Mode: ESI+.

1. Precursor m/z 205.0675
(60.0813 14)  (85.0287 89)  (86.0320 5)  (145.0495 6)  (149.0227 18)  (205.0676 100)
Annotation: Mannitol, OCC(O)C(O)C(O)C(O)CO or a close isomer (C6H14O6, [M+Na]+). Likely class: Organooxygen compounds. It comes off at 1.5 min.
Fragment ions: 85.0287 C4H5O2+ | 145.0495 C6H9O4+ | 205.0676 C6H14NaO6+ precursor
Candidates for C6H14O6 [M+Na]+, with the chance of each: 93% Mannitol, OCC(O)C(O)C(O)C(O)CO | 7% none of these

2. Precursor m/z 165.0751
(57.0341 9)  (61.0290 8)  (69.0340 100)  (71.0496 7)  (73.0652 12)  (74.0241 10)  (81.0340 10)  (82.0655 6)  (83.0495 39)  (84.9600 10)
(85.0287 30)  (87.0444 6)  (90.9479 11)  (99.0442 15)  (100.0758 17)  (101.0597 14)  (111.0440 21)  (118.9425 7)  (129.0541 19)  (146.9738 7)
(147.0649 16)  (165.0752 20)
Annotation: Composition C6H13O5+; not identified further. It comes off at 1.5 min.
Fragment ions: 57.0341 C3H5O+ | 61.0290 C2H5O2+ | 69.0340 C4H5O+ | 71.0496 C4H7O+ | 73.0652 C4H9O+ | 81.0340 C5H5O+ | 83.0495 C5H7O+ | 85.0287 C4H5O2+ | 87.0444 C4H7O2+ | 99.0442 C5H7O2+ | 101.0597 C5H9O2+ | 111.0440 C6H7O2+ | 129.0541 C6H9O3+ | 147.0649 C6H11O4+ | 165.0752 C6H13O5+ precursor

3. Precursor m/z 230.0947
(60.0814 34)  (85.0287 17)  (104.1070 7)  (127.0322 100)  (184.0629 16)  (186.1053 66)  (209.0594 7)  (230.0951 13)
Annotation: Ergothioneine, C9H15N3O2S, [M+H]+, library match (level 2). SMILES C[N+](C)(C)C(Cc1c[nH]c(=S)[nH]1)C(=O)[O-]. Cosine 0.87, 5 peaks. It comes off at 1.6 min.
Fragment ions: 60.0814 C3H10N+ protonated trimethylamine | 127.0322 C5H7N2S+ | 186.1053 C8H16N3S+ | 230.0951 C9H16N3O2S+ precursor

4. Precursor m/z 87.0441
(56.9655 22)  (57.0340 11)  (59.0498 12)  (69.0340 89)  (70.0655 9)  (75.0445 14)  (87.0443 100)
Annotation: The ion is best explained as C4H7O2+. It comes off at 1.6 min.
Fragment ions: 57.0340 C3H5O+ | 59.0498 C3H7O+ | 69.0340 C4H5O+ | 87.0443 C4H7O2+ precursor

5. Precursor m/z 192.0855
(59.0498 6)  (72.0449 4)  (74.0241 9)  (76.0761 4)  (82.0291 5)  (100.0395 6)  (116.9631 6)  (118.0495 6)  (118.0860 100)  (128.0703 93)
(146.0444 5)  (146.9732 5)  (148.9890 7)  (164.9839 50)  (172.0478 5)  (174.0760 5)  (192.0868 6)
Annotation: Ion C7H14NO5+, likely [M+H]+ of C7H13NO5; structure open. It comes off at 1.6 min.
Fragment ions: 59.0498 C3H7O+ | 72.0449 C3H6NO+ | 74.0241 C2H4NO2+ | 76.0761 C3H10NO+ | 82.0291 C4H4NO+ | 100.0395 C4H6NO2+ | 118.0495 C4H8NO3+ | 118.0860 C5H12NO2+ | 128.0703 C6H10NO2+ | 146.0444 C5H8NO4+ | 174.0760 C7H12NO4+ | 192.0868 C7H14NO5+ precursor

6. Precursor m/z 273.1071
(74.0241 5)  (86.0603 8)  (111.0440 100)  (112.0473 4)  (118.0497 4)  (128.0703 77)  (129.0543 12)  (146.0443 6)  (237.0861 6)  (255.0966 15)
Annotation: Ion C11H17N2O6+, likely [M+H]+ of C11H16N2O6; structure open. It comes off at 1.6 min.
Fragment ions: 74.0241 C2H4NO2+ | 86.0603 C4H8NO+ | 111.0440 C6H7O2+ | 118.0497 C4H8NO3+ | 128.0703 C6H10NO2+ | 129.0543 C6H9O3+ | 146.0443 C5H8NO4+ | 237.0861 C11H13N2O4+ | 255.0966 C11H15N2O5+

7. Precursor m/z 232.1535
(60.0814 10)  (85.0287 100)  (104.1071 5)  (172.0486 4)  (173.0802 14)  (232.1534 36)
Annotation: CAR 4:0, C11H21NO4, [M+H]+ (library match). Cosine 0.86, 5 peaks. It comes off at 1.7 min.
Fragment ions: 60.0814 C3H10N+ | 85.0287 C4H5O2+ | 173.0802 C8H13O4+ | 232.1534 C11H22NO4+ precursor

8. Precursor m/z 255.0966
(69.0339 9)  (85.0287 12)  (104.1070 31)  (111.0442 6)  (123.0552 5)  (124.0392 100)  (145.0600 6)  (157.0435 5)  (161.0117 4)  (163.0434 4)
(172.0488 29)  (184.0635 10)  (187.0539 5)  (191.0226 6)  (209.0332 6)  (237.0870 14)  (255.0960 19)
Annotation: Ion formula probably C11H15N2O5+. It comes off at 1.8 min.
Fragment ions: 69.0339 C4H5O+ | 85.0287 C4H5O2+ | 111.0442 C6H7O2+ | 123.0552 C6H7N2O+ | 124.0392 C6H6NO2+ | 145.0600 C5H9N2O3+ | 184.0635 C11H8N2O+• | 237.0870 C11H13N2O4+ | 255.0960 C11H15N2O5+ precursor

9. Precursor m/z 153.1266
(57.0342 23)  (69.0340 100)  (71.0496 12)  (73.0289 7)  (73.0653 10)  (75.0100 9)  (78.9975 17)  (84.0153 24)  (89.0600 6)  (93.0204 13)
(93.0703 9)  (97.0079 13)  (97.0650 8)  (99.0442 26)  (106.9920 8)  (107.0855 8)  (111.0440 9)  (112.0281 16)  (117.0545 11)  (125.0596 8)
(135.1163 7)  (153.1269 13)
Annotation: Composition C10H17O+; not identified further. It comes off at 1.8 min.
Fragment ions: 57.0342 C3H5O+ | 69.0340 C4H5O+ | 71.0496 C4H7O+ | 73.0653 C4H9O+ | 93.0703 C7H9+ | 97.0650 C6H9O+ | 107.0855 C8H11+ | 135.1163 C10H15+ | 153.1269 C10H17O+ precursor

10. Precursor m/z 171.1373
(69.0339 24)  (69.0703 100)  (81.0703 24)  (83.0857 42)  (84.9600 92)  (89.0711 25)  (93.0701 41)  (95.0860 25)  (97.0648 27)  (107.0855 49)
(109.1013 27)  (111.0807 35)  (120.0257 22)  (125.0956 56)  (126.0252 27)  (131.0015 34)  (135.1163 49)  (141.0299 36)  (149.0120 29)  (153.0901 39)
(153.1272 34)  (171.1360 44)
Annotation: Ion C10H19O2+, likely [M+H]+ of C10H18O2; structure open. It comes off at 1.8 min.
Fragment ions: 69.0339 C4H5O+ | 69.0703 C5H9+ | 81.0703 C6H9+ | 83.0857 C6H11+ | 93.0701 C7H9+ | 95.0860 C7H11+ | 97.0648 C6H9O+ | 107.0855 C8H11+ | 109.1013 C8H13+ | 111.0807 C7H11O+ | 125.0956 C8H13O+ | 135.1163 C10H15+ | 153.1272 C10H17O+ | 171.1360 C10H19O2+ precursor
Candidates for C10H18O2 [M+H]+, with the chance of each: 9% Citronellic acid, CC(C)=CCCC(C)CC(=O)O | 4% 1,5-dimethyl-4-hexenyl acetate, CC(=O)OC(C)CCC=C(C)C | 4% 2-Octenyl acetate, CCCCCC=CCOC(C)=O | 3% Allyl heptanoate, C=CCOC(=O)CCCCCC | 80% none of these

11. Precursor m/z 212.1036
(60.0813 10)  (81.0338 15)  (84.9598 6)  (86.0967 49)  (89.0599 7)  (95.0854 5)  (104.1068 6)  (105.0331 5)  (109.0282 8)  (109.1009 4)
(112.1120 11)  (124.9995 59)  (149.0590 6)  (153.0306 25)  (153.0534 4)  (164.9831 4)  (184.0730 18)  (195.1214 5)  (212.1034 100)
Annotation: Composition C7H19NO4P+; not identified further. Likely class: Organic phosphoric acids and derivatives. It comes off at 1.8 min.
Fragment ions: 60.0813 C3H10N+ | 81.0338 C5H5O+ | 86.0967 C5H12N+ | 95.0854 C7H11+ | 104.1068 C5H14NO+ | 105.0331 C7H5O+ | 112.1120 C7H14N+ | 124.9995 C2H6O4P+ | 153.0306 C4H10O4P+ | 184.0730 C5H15NO4P+ | 212.1034 C7H19NO4P+ precursor
Candidates for C7H19NO4P [M]+, with the chance of each: 32% 2-[ethoxy(hydroxy)phosphoryl]oxyethyl-trimethylazanium, CCOP(=O)(O)OCC[N+](C)(C)C | 68% none of these

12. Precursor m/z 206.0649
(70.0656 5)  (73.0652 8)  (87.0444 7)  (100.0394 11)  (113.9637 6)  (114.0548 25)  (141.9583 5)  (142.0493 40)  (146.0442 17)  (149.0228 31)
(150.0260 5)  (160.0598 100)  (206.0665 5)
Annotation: Ion C7H12NO6+, likely [M+H]+ of C7H11NO6; structure open. Likely class: Carboxylic acids and derivatives. It comes off at 2.0 min.
Fragment ions: 70.0656 C4H8N+ | 73.0652 C4H9O+ | 87.0444 C4H7O2+ | 100.0394 C4H6NO2+ | 114.0548 C5H8NO2+ | 142.0493 C6H8NO3+ | 146.0442 C5H8NO4+ | 160.0598 C6H10NO4+ | 206.0665 C7H12NO6+ precursor

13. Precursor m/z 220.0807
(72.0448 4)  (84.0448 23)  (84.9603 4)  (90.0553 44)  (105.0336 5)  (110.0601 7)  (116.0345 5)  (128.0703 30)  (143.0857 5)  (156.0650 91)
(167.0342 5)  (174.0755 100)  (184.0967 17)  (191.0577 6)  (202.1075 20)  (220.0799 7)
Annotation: Ion C8H14NO6+, likely [M+H]+ of C8H13NO6; structure open. Likely class: Carboxylic acids and derivatives. It comes off at 2.3 min.
Fragment ions: 72.0448 C3H6NO+ | 84.0448 C4H6NO+ | 90.0553 C3H8NO2+ | 105.0336 C7H5O+ | 110.0601 C6H8NO+ | 116.0345 C4H6NO3+ | 128.0703 C6H10NO2+ | 156.0650 C7H10NO3+ | 167.0342 C8H7O4+ | 174.0755 C7H12NO4+ | 220.0799 C8H14NO6+ precursor
Candidates for C8H13NO6 [M+H]+, with the chance of each: 37% 2-(1-carboxyethylamino)pentanedioic acid, CC(NC(CCC(=O)O)C(=O)O)C(=O)O | 5% 2-(1-carboxypropylamino)butanedioic acid, CCC(NC(CC(=O)O)C(=O)O)C(=O)O | 58% none of these

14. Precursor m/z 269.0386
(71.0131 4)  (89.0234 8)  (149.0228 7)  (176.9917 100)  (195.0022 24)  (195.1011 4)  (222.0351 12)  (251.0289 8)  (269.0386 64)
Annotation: Ion C6H15NaO8P+, likely [M+Na]+ of C6H15O8P; structure open. It comes off at 2.4 min.
Fragment ions: 71.0131 C3H3O2+ | 89.0234 C3H5O3+ | 176.9917 C3H7NaO5P+ | 195.0022 C3H9NaO6P+ | 251.0289 C6H13NaO7P+ | 269.0386 C6H15NaO8P+ precursor
Candidates for C6H15O8P [M+Na]+, with the chance of each: 51% glycero-3-phospho-(1'-glycerol), O=P(O)(OCC(O)CO)OCC(O)CO | 7% bis(1,3-dihydroxypropan-2-yl) hydrogen phosphate, O=P(O)(OC(CO)CO)OC(CO)CO | 4% O=P(O)(OCC(O)CO)OC(CO)CO | 38% none of these

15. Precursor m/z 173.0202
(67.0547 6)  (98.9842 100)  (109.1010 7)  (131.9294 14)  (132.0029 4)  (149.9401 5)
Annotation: Ion C3H10O6P+, likely [M+H]+ of C3H9O6P; structure open. It comes off at 2.5 min.
Fragment ions: 98.9842 H4O4P+
Candidates for C3H9O6P [M+H]+, with the chance of each: 37% Glycerol 3-phosphate, O=P(O)(O)OCC(O)CO | 11% Glycerol 2-phosphate, O=P(O)(O)OC(CO)CO | 5% 1,2-dihydroxypropyl dihydrogen phosphate, CC(O)C(O)OP(=O)(O)O | 4% 1,1-dihydroxypropan-2-yl dihydrogen phosphate, CC(OP(=O)(O)O)C(O)O | 43% none of these

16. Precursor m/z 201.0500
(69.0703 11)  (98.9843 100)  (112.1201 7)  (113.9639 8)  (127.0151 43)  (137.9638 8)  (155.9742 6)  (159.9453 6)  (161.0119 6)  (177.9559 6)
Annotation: Ion C5H14O6P+, likely [M+H]+ of C5H13O6P; structure open. It comes off at 2.6 min.
Fragment ions: 69.0703 C5H9+ | 98.9843 H4O4P+ | 127.0151 C2H8O4P+
Candidates for C5H13O6P [M+H]+, with the chance of each: 6% 1,3-dihydroxypropan-2-yl ethyl hydrogen phosphate, CCOP(=O)(O)OC(CO)CO | 6% 2,3-dihydroxypropyl ethyl hydrogen phosphate, CCOP(=O)(O)OCC(O)CO | 88% none of these

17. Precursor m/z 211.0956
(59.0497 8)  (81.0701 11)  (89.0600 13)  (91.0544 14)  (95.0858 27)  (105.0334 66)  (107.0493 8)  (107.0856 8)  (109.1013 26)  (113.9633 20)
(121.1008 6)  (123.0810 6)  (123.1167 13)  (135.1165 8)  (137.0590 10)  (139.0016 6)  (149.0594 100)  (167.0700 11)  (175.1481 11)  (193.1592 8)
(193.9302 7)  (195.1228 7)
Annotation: Ion C11H15O4+, likely [M+H]+ of C11H14O4; structure open. It comes off at 3.4 min.
Fragment ions: 59.0497 C3H7O+ | 81.0701 C6H9+ | 89.0600 C4H9O2+ | 91.0544 C7H7+ | 95.0858 C7H11+ | 105.0334 C7H5O+ | 107.0493 C7H7O+ | 107.0856 C8H11+ | 109.1013 C8H13+ | 121.1008 C9H13+ | 123.0810 C8H11O+ | 123.1167 C9H15+ | 137.0590 C8H9O2+ | 149.0594 C9H9O2+ | 167.0700 C9H11O3+
Candidates for C11H14O4 [M+H]+, with the chance of each: 29% 2-(2-Hydroxyethoxy)ethyl benzoate, O=C(OCCOCCO)c1ccccc1 | 71% none of these

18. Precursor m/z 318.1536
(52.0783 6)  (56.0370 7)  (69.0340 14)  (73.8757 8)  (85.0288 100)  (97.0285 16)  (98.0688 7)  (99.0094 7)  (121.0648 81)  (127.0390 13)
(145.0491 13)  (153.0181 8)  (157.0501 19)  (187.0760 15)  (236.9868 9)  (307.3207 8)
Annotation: C14H20O7, [M+NH4]+: Salidroside or an isomer (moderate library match). OCC1OC(OCCc2ccc(O)cc2)C(O)C(O)C1O The spectrum does not separate it from 2-[4-(2-hydroxyethyl)phenoxy]-6-(hydroxymethyl)oxane-3,4,5-triol (OCCc1ccc(OC2OC(CO)C(O)C(O)C2O)cc1). Belongs to Organic oxygen compounds / Organooxygen compounds. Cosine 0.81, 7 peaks. It comes off at 3.7 min.
Fragment ions: 69.0340 C4H5O+ | 85.0288 C4H5O2+ | 97.0285 C5H5O2+ | 121.0648 C8H9O+ | 127.0390 C6H7O3+ | 145.0491 C6H9O4+ | 187.0760 C12H11O2+

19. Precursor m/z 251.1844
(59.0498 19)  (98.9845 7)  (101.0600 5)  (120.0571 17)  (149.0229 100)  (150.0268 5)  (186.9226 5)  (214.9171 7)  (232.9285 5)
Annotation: Unassigned. It comes off at 3.8 min.

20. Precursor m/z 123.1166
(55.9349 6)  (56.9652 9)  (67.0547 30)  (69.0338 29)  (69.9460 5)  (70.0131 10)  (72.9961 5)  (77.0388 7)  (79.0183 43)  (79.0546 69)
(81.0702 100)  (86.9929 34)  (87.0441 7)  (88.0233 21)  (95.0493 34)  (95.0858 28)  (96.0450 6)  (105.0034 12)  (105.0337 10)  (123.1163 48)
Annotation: Composition C9H15+; not identified further. May be an in-source fragment. It comes off at 4.9 min.
Fragment ions: 67.0547 C5H7+ | 79.0546 C6H7+ | 81.0702 C6H9+ | 95.0858 C7H11+ | 123.1163 C9H15+ precursor

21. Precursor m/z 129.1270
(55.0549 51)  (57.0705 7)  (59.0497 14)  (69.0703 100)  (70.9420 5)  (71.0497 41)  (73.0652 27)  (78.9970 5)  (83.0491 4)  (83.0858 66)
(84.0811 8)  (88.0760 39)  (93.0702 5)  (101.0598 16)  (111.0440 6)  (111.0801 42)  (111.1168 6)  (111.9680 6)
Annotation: Ion C8H17O+, likely [M+H]+ of C8H16O; structure open. It comes off at 5.2 min.
Fragment ions: 55.0549 C4H7+ | 57.0705 C4H9+ | 59.0497 C3H7O+ | 69.0703 C5H9+ | 71.0497 C4H7O+ | 73.0652 C4H9O+ | 83.0858 C6H11+ | 111.1168 C8H15+
Candidates for C8H16O [M+H]+, with the chance of each: 10% 1-Octen-3-ol, C=CC(O)CCCCC | 3% 3,4-dimethylhexanal, CCC(C)C(C)CC=O | 87% none of these

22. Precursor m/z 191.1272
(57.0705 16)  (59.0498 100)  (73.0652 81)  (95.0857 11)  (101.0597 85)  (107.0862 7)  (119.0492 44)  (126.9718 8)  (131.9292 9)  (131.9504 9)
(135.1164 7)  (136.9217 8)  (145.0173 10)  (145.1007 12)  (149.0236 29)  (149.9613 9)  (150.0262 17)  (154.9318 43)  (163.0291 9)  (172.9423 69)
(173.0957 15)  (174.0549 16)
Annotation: Ion C9H19O4+, likely [M+H]+ of C9H18O4; structure open. It comes off at 6.7 min.
Fragment ions: 57.0705 C4H9+ | 59.0498 C3H7O+ | 73.0652 C4H9O+ | 95.0857 C7H11+ | 101.0597 C5H9O2+ | 107.0862 C8H11+

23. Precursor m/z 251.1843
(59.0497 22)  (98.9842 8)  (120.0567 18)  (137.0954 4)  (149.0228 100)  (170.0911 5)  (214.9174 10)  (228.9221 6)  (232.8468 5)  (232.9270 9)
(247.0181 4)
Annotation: Not annotated. It comes off at 6.8 min.

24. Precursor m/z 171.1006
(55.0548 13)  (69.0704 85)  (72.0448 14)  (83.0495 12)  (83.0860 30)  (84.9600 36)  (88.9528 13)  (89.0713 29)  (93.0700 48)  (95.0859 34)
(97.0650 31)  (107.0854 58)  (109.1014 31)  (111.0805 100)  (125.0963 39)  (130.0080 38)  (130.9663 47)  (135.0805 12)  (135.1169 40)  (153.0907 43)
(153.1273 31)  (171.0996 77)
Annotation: Not annotated. It comes off at 6.9 min.

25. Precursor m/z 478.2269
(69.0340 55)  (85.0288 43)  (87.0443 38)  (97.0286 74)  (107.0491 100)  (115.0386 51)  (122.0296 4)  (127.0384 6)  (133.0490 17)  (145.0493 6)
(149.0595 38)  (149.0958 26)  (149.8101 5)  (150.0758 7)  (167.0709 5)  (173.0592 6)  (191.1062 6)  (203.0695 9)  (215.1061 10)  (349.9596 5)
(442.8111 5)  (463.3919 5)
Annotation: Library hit: CC(CCc1ccc(O)cc1)OC1OC(COC2OCC(O)(CO)C2O)C(O)C(O)C1O; C21H32O11; [M+NH4]+. Stereochemistry is not determined. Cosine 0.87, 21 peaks. It comes off at 7.5 min.
Fragment ions: 69.0340 C4H5O+ | 85.0288 C4H5O2+ | 87.0443 C4H7O2+ | 97.0286 C5H5O2+ | 107.0491 C7H7O+ | 115.0386 C5H7O3+ | 127.0384 C6H7O3+ | 133.0490 C5H9O4+ | 145.0493 C6H9O4+ | 149.0595 C9H9O2+ | 149.0958 C10H13O+ | 150.0758 C5H12NO4+ | 173.0592 C11H9O2+ | 191.1062 C12H15O2+ | 203.0695 C12H11O3+ | 215.1061 C14H15O2+

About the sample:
The study covers: Bacteria, Fungi
Acquired on: Q Exactive Plus
Study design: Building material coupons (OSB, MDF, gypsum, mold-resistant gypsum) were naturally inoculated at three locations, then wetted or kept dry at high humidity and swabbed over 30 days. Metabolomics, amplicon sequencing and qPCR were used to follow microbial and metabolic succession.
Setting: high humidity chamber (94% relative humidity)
Material: building material coupon swab
Data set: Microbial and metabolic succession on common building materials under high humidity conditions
Keywords: metabolomics, built environment
